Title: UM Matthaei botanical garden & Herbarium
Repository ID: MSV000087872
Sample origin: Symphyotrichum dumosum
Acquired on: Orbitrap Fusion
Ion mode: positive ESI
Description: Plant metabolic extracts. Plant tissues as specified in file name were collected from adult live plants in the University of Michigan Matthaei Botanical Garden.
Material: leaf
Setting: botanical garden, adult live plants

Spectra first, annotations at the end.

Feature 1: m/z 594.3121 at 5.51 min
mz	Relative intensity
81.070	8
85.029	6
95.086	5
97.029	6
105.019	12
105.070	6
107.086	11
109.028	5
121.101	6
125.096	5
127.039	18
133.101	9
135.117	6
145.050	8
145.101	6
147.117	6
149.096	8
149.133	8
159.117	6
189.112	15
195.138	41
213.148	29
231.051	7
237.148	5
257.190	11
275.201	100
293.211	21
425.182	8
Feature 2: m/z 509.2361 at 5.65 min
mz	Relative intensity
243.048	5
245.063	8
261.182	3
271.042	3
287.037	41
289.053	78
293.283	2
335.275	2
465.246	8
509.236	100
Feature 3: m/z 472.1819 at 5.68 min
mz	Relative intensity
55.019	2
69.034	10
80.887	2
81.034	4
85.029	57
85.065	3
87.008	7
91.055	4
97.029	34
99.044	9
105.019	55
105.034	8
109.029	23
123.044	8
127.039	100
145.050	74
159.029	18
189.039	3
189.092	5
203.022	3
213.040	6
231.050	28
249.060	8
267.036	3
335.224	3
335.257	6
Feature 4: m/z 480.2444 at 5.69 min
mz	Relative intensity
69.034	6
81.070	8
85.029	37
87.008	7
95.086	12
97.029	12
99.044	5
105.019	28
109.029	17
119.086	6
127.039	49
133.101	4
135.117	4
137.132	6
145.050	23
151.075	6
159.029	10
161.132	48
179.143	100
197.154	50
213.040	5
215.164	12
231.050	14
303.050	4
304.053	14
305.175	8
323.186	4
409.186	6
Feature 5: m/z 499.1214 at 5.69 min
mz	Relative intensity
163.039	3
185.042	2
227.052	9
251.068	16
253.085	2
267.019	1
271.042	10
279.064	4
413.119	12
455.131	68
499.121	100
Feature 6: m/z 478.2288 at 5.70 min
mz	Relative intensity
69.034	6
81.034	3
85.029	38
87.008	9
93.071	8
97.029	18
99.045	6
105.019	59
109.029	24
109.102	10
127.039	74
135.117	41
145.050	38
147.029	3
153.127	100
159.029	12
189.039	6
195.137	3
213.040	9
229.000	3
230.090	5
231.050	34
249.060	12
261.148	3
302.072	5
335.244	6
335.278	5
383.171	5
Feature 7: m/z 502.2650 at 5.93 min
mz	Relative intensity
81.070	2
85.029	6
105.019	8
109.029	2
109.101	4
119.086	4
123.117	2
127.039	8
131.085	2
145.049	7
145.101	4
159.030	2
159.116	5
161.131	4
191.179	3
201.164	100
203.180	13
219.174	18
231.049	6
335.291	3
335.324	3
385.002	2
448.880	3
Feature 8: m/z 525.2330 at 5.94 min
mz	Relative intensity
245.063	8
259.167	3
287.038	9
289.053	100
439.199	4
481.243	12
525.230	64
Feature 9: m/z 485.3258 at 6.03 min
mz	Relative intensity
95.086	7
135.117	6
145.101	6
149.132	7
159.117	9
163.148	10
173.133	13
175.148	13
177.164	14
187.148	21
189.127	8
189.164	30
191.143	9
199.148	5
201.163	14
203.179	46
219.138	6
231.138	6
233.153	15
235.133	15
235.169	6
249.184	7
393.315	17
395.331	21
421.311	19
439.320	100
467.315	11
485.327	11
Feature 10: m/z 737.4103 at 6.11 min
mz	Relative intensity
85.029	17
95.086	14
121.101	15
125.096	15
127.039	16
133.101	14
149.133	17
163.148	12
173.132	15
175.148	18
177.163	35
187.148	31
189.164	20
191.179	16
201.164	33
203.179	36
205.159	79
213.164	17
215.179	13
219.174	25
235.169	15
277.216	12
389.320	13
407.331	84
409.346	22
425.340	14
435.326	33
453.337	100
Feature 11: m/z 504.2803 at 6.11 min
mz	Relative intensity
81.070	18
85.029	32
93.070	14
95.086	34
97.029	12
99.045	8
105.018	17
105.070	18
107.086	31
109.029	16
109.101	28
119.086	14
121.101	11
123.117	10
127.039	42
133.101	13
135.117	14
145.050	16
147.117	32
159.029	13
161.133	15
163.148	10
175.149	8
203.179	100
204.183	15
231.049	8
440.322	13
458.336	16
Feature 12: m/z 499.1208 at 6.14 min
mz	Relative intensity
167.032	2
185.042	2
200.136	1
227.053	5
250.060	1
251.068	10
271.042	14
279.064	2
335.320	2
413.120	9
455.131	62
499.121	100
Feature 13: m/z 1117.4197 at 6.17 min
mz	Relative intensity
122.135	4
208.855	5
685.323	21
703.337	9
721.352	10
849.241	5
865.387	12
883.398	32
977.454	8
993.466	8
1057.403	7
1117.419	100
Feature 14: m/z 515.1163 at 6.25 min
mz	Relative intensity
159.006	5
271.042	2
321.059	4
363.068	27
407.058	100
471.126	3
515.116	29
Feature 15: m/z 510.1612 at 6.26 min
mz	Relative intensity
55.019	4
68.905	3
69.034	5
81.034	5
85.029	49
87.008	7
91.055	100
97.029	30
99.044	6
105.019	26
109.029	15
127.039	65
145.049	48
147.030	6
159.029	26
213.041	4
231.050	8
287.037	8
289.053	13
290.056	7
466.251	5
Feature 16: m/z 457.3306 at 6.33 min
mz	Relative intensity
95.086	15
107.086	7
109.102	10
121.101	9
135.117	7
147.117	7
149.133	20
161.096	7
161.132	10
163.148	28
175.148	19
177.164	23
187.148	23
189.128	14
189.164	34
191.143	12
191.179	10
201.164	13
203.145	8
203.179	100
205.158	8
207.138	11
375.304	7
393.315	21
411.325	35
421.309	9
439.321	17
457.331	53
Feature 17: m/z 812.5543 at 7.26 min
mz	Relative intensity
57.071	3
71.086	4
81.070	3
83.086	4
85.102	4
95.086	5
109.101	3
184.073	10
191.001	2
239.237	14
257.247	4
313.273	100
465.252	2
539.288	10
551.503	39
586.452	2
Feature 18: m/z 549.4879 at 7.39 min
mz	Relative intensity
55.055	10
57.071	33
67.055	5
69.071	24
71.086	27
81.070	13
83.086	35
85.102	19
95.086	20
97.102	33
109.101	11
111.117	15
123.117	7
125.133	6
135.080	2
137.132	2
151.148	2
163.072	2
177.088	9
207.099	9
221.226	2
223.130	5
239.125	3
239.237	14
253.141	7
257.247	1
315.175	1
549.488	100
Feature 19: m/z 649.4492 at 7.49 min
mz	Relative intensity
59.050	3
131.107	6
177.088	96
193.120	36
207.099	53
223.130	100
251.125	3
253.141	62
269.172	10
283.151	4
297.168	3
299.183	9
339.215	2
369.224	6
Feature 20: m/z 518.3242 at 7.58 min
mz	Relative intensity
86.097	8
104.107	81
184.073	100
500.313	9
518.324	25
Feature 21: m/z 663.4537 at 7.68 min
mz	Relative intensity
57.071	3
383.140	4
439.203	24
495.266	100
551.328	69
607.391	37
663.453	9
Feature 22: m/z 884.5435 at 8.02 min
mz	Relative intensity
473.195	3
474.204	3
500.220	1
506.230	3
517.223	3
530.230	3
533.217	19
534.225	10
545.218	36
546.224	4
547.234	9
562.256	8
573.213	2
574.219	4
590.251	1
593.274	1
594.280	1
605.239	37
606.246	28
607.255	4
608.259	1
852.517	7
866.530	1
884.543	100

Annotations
1 (594.3121): Ion C27H48NO13+, likely [M+NH4]+ of C27H44O13; structure open. (p = 0.91).
Annotated peaks: 81.070 = C6H9+ | 85.029 = C4H5O2+ | 95.086 = C7H11+ | 97.029 = C5H5O2+ | 105.019 = C3H5O4+ | 105.070 = C8H9+ | 107.086 = C8H11+ | 109.028 = C6H5O2+ | 121.101 = C9H13+ | 125.096 = C8H13O+ | 127.039 = C6H7O3+ | 133.101 = C10H13+ | 135.117 = C10H15+ | 145.050 = C6H9O4+ | 145.101 = C11H13+ | 147.117 = C11H15+ | 149.096 = C10H13O+ | 149.133 = C11H17+ | 159.117 = C12H15+ | 189.112 = C9H17O4+ | 195.138 = C12H19O2+ | 213.148 = C12H21O3+ | 231.051 = C9H11O7+ | 237.148 = C14H21O3+ | 257.190 = C18H25O+ | 275.201 = C18H27O2+ | 293.211 = C18H29O3+
2 (509.2361): Ion C24H38NaO10+, likely [M+Na]+ of C24H38O10; structure open.
Annotated peaks: 243.048 = C8H12NaO7+ | 245.063 = C8H14NaO7+ | 271.042 = C9H12NaO8+ | 287.037 = C9H12NaO9+ | 289.053 = C9H14NaO9+ | 465.246 = C23H38NaO8+ (loss of CO2) | 509.236 = C24H38NaO10+ precursor
3 (472.1819): Ion C21H30NO11+, likely [M+NH4]+ of C21H26O11; structure open. (p = 0.99).
Annotated peaks: 69.034 = C4H5O+ | 81.034 = C5H5O+ | 85.029 = C4H5O2+ | 87.008 = C3H3O3+ | 97.029 = C5H5O2+ | 99.044 = C5H7O2+ | 105.019 = C3H5O4+ | 105.034 = C7H5O+ | 109.029 = C6H5O2+ | 123.044 = C7H7O2+ | 127.039 = C6H7O3+ | 145.050 = C6H9O4+ | 159.029 = C6H7O5+ | 189.092 = C12H13O2+ | 213.040 = C9H9O6+ | 231.050 = C9H11O7+ | 249.060 = C9H13O8+
4 (480.2444): Ion C21H38NO11+, likely [M+NH4]+ of C21H34O11; structure open. (p = 0.99).
Annotated peaks: 69.034 = C4H5O+ | 81.070 = C6H9+ | 85.029 = C4H5O2+ | 87.008 = C3H3O3+ | 95.086 = C7H11+ | 97.029 = C5H5O2+ | 99.044 = C5H7O2+ | 105.019 = C3H5O4+ | 109.029 = C6H5O2+ | 119.086 = C9H11+ | 127.039 = C6H7O3+ | 137.132 = C10H17+ | 145.050 = C6H9O4+ | 151.075 = C9H11O2+ | 159.029 = C6H7O5+ | 161.132 = C12H17+ | 179.143 = C12H19O+ | 197.154 = C12H21O2+ | 213.040 = C9H9O6+ | 215.164 = C12H23O3+ | 231.050 = C9H11O7+ | 305.175 = C18H25O4+ (loss of C3H13NO7) | 323.186 = C18H27O5+ (loss of C3H11NO6) | 409.186 = C21H29O8+ (loss of H9NO3)
5 (499.1214): Ion C23H24NaO11+, likely [M+Na]+ of C23H24O11; structure open.
Annotated peaks: 163.039 = C9H7O3+ | 227.052 = C8H12NaO6+ | 251.068 = C14H12NaO3+ | 271.042 = C9H12NaO8+ | 455.131 = C22H24NaO9+ (loss of CO2) | 499.121 = C23H24NaO11+ precursor
Structure candidates for C23H24O11 [M+Na]+, most likely first: 20% O=C(O)CC(=O)OCC1OC(Oc2ccccc2COC(=O)c2ccccc2)C(O)C(O)C1O (in silico) | 80% none of these
6 (478.2288): Ion C21H36NO11+, likely [M+NH4]+ of C21H32O11; structure open. (p = 0.98).
Annotated peaks: 69.034 = C4H5O+ | 85.029 = C4H5O2+ | 87.008 = C3H3O3+ | 93.071 = C7H9+ | 97.029 = C5H5O2+ | 99.045 = C5H7O2+ | 105.019 = C3H5O4+ | 109.029 = C6H5O2+ | 109.102 = C8H13+ | 127.039 = C6H7O3+ | 135.117 = C10H15+ | 145.050 = C6H9O4+ | 153.127 = C10H17O+ | 159.029 = C6H7O5+ | 189.039 = C7H9O6+ | 213.040 = C9H9O6+ | 231.050 = C9H11O7+ | 249.060 = C9H13O8+ | 302.072 = C8H16NO11+ (loss of C13H20) | 383.171 = C19H27O8+ (loss of C2H9NO3)
7 (502.2650): Ion C24H40NO10+, likely [M+NH4]+ of C24H36O10; structure open. Class: Prenol lipids. (p = 0.94).
Annotated peaks: 85.029 = C4H5O2+ | 105.019 = C3H5O4+ | 127.039 = C6H7O3+ | 145.049 = C6H9O4+ | 145.101 = C11H13+ | 159.116 = C12H15+ | 201.164 = C15H21+ | 203.180 = C15H23+ | 219.174 = C15H23O+ | 231.049 = C9H11O7+
8 (525.2330): Ion C24H38NaO11+, likely [M+Na]+ of C24H38O11; structure open. (p = 0.94).
Annotated peaks: 245.063 = C8H14NaO7+ | 287.038 = C9H12NaO9+ | 289.053 = C9H14NaO9+ | 481.243 = C23H38NaO9+ (loss of CO2) | 525.230 = C24H38NaO11+ precursor
9 (485.3258): Composition C30H45O5+; not identified further. Possibly formed in the source. (p = 1.00).
Annotated peaks: 95.086 = C7H11+ | 135.117 = C10H15+ | 145.101 = C11H13+ | 149.132 = C11H17+ | 159.117 = C12H15+ | 163.148 = C12H19+ | 173.133 = C13H17+ | 175.148 = C13H19+ | 177.164 = C13H21+ | 187.148 = C14H19+ | 189.127 = C13H17O+ | 189.164 = C14H21+ | 191.143 = C13H19O+ | 199.148 = C15H19+ | 201.163 = C15H21+ | 203.179 = C15H23+ | 219.138 = C14H19O2+ | 231.138 = C15H19O2+ | 233.153 = C15H21O2+ | 235.133 = C14H19O3+ | 235.169 = C15H23O2+ | 393.315 = C28H41O+ (loss of C2H4O4) | 395.331 = C28H43O+ (loss of C2H2O4) | 421.311 = C29H41O2+ (loss of CH2O2 + H2O) | 439.320 = C29H43O3+ (loss of CH2O2) | 467.315 = C30H43O4+ (loss of H2O) | 485.327 = C30H45O5+ precursor
10 (737.4103): Ion C39H61O13+, likely [M+H]+ of C39H60O13; structure open. (p = 0.98).
Annotated peaks: 85.029 = C4H5O2+ | 95.086 = C7H11+ | 121.101 = C9H13+ | 125.096 = C8H13O+ | 127.039 = C6H7O3+ | 133.101 = C10H13+ | 149.133 = C11H17+ | 163.148 = C12H19+ | 173.132 = C13H17+ | 175.148 = C13H19+ | 177.163 = C13H21+ | 187.148 = C14H19+ | 189.164 = C14H21+ | 191.179 = C14H23+ | 201.164 = C15H21+ | 203.179 = C15H23+ | 205.159 = C14H21O+ | 213.164 = C16H21+ | 215.179 = C16H23+ | 219.174 = C15H23O+ | 235.169 = C15H23O2+ | 277.216 = C18H29O2+ | 389.320 = C29H41+ | 407.331 = C29H43O+ | 409.346 = C29H45O+ | 425.340 = C29H45O2+ | 435.326 = C30H43O2+ | 453.337 = C30H45O3+
11 (504.2803): Ion C24H42NO10+, likely [M+NH4]+ of C24H38O10; structure open. Class: Prenol lipids. (p = 0.98).
Annotated peaks: 81.070 = C6H9+ | 85.029 = C4H5O2+ | 93.070 = C7H9+ | 95.086 = C7H11+ | 97.029 = C5H5O2+ | 99.045 = C5H7O2+ | 105.018 = C3H5O4+ | 105.070 = C8H9+ | 107.086 = C8H11+ | 109.029 = C6H5O2+ | 109.101 = C8H13+ | 119.086 = C9H11+ | 121.101 = C9H13+ | 123.117 = C9H15+ | 127.039 = C6H7O3+ | 133.101 = C10H13+ | 135.117 = C10H15+ | 145.050 = C6H9O4+ | 147.117 = C11H15+ | 159.029 = C6H7O5+ | 161.133 = C12H17+ | 163.148 = C12H19+ | 175.149 = C13H19+ | 203.179 = C15H23+
12 (499.1208): Ion C23H24NaO11+, likely [M+Na]+ of C23H24O11; structure open.
Annotated peaks: 227.053 = C8H12NaO6+ | 251.068 = C14H12NaO3+ | 271.042 = C9H12NaO8+ | 413.120 = C20H22NaO8+ (loss of C3H2O3) | 455.131 = C22H24NaO9+ (loss of CO2) | 499.121 = C23H24NaO11+ precursor
Structure candidates for C23H24O11 [M+Na]+, most likely first: 20% O=C(O)CC(=O)OCC1OC(Oc2ccccc2COC(=O)c2ccccc2)C(O)C(O)C1O (in silico) | 80% none of these
13 (1117.4197): No annotation.
14 (515.1163): Ion C23H24NaO12+, likely [M+Na]+ of C23H24O12; structure open.
Annotated peaks: 159.006 = C7H4NaO3+ | 363.068 = C15H16NaO9+ (loss of C8H8O3) | 407.058 = C16H16NaO11+ (loss of C7H8O) | 515.116 = C23H24NaO12+ precursor
15 (510.1612): Ion C23H28NO12+, likely [M+NH4]+ of C23H24O12; structure open. (p = 0.99).
Annotated peaks: 69.034 = C4H5O+ | 81.034 = C5H5O+ | 85.029 = C4H5O2+ | 87.008 = C3H3O3+ | 91.055 = C7H7+ | 97.029 = C5H5O2+ | 99.044 = C5H7O2+ | 105.019 = C3H5O4+ | 109.029 = C6H5O2+ | 127.039 = C6H7O3+ | 145.049 = C6H9O4+ | 147.030 = C5H7O5+ | 159.029 = C6H7O5+ | 231.050 = C9H11O7+
16 (457.3306): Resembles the [M+H]+ spectrum of Maslinic acid (CC1(C)CCC2(C(=O)O)CCC3(C)C(=CCC4C5(C)CC(O)C(O)C(C)(C)C5CCC43C)C2C1, m/z 473.3625); the precursor differs by -CH4. (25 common, 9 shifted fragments) Ion C29H45O4+, neutral C29H44O4. The link is tentative.
Annotated peaks: 95.086 = C7H11+ | 107.086 = C8H11+ | 109.102 = C8H13+ | 121.101 = C9H13+ | 135.117 = C10H15+ | 147.117 = C11H15+ | 149.133 = C11H17+ | 161.132 = C12H17+ | 163.148 = C12H19+ | 175.148 = C13H19+ | 177.164 = C13H21+ | 187.148 = C14H19+ | 189.128 = C13H17O+ | 189.164 = C14H21+ | 191.143 = C13H19O+ | 191.179 = C14H23+ | 201.164 = C15H21+ | 203.179 = C15H23+ | 205.158 = C14H21O+ | 375.304 = C28H39+ (loss of CH6O4) | 393.315 = C28H41O+ (loss of CH2O2 + H2O) | 411.325 = C28H43O2+ (loss of CH2O2) | 421.309 = C29H41O2+ (loss of 2 H2O) | 457.331 = C29H45O4+ precursor
17 (812.5543): sulfoquinovosyldiacylglycerol; SQDG 16:0_16:0; C41H78O12S; [M+NH4]+.
Annotated peaks: 71.086 = C5H11+ | 95.086 = C7H11+ | 239.237 = C16H31O+ | 313.273 = C19H37O3+ | 539.288 = C25H47O10S+ | 551.503 = C35H67O4+
18 (549.4879): Composition C35H65O4+; not identified further. (p = 0.99).
Annotated peaks: 55.055 = C4H7+ | 57.071 = C4H9+ | 67.055 = C5H7+ | 69.071 = C5H9+ | 71.086 = C5H11+ | 81.070 = C6H9+ | 83.086 = C6H11+ | 85.102 = C6H13+ | 95.086 = C7H11+ | 97.102 = C7H13+ | 109.101 = C8H13+ | 111.117 = C8H15+ | 123.117 = C9H15+ | 125.133 = C9H17+ | 135.080 = C9H11O+ | 137.132 = C10H17+ | 151.148 = C11H19+ | 221.226 = C16H29+ | 239.237 = C16H31O+ | 257.247 = C16H33O2+ | 549.488 = C35H65O4+ precursor
19 (649.4492): No annotation.
20 (518.3242): LPC 18:3, C26H48NO7P, [M+H]+; lysophosphatidylcholine by its class-specific fragments.
Annotated peaks: 86.097 = C5H12N+ | 104.107 = C5H14NO+ | 184.073 = C5H15NO4P+ | 500.313 = C26H47NO6P+ (loss of H2O) | 518.324 = C26H49NO7P+ precursor
21 (663.4537): Tris(2,4-di-tert-butylphenyl)phosphate, C42H63O4P, [M+H]+, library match (level 2). SMILES CC(C)(C)c1ccc(OP(=O)(Oc2ccc(C(C)(C)C)cc2C(C)(C)C)Oc2ccc(C(C)(C)C)cc2C(C)(C)C)c(C(C)(C)C)c1. Compound class: Organic phosphoric acids and derivatives.
Annotated peaks: 383.140 = C22H24O4P+ | 439.203 = C26H32O4P+ | 495.266 = C30H40O4P+ (loss of C12H24) | 551.328 = C34H48O4P+ (loss of C8H16) | 607.391 = C38H56O4P+ (loss of C4H8) | 663.453 = C42H64O4P+ precursor
22 (884.5435): Unassigned.
